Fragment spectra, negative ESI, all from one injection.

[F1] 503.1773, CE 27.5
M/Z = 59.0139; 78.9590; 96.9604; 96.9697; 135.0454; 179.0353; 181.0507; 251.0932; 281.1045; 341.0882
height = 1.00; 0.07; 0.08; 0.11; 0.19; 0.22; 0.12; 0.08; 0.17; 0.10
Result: Tentative composition C22H31O13-.
Peaks: 59.0139 C2H3O2- | 135.0454 C8H7O2- | 179.0353 C9H7O4- | 181.0507 C9H9O4- | 251.0932 C13H15O5- | 281.1045 C14H17O6- | 341.0882 C15H17O9-

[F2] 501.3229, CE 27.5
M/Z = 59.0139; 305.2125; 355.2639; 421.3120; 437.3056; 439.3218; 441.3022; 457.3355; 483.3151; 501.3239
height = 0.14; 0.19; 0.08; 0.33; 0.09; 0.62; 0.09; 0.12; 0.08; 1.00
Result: The ion is C30H45O6-.
Peaks: 59.0139 C2H3O2- | 305.2125 C19H29O3- | 421.3120 C29H41O2- (CH4O4 lost) | 439.3218 C29H43O3- (CH2O3 lost) | 441.3022 C28H41O4- (C2H4O2 lost) | 501.3239 C30H45O6- precursor

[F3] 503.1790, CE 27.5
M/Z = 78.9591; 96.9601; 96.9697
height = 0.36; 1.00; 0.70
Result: Unassigned.

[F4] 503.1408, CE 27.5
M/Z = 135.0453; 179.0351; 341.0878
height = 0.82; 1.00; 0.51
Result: C21H27O14-; most likely C21H28O14 as [M-H]-. No structure assigned. Class: Organooxygen compounds.
Peaks: 135.0453 C8H7O2- | 179.0351 C9H7O4- | 341.0878 C15H17O9-
Chance of each structure for C21H28O14 [M-H]-: O=C(O)C=Cc1ccc(OC2OC(CO)C(O)C(O)C2O)c(OC2OC(CO)C(O)C(O)C2O)c1 (in silico) 0.20 | O=C(C=Cc1ccc(OC2OC(CO)C(O)C(O)C2O)c(O)c1)OC1OC(CO)C(O)C(O)C1O 0.04 | not listed 0.76

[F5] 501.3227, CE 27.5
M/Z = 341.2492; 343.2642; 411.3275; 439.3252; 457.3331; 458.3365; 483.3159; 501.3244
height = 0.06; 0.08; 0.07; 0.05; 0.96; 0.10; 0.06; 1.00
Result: The ion is C30H45O6-.
Peaks: 341.2492 C23H33O2- | 343.2642 C23H35O2- | 411.3275 C28H43O2- (C2H2O4 lost) | 457.3331 C29H45O4- (CO2 lost) | 501.3244 C30H45O6- precursor

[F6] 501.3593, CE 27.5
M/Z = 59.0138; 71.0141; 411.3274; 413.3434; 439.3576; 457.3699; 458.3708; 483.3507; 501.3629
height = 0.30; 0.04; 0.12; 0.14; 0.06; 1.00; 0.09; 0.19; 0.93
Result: No annotation.

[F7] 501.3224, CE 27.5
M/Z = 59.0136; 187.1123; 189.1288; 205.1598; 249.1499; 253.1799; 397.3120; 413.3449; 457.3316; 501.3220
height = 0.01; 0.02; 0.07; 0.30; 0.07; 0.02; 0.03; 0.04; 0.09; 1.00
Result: Not annotated.

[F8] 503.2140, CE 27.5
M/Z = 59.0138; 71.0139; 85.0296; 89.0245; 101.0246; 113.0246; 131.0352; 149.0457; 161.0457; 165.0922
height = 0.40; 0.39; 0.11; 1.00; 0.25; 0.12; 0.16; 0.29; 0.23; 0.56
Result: The ion is C23H35O12-.
Peaks: 59.0138 C2H3O2- | 71.0139 C3H3O2- | 85.0296 C4H5O2- | 89.0245 C3H5O3- | 101.0246 C4H5O3- | 113.0246 C5H5O3- | 131.0352 C5H7O4- | 149.0457 C5H9O5- | 161.0457 C6H9O5- | 165.0922 C10H13O2-

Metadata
Study organism: Ilex latifolia
MS platform: Q Exactive
Title: Reference metabolome of Ilex latifolia, several tissues, redundant spectra removed
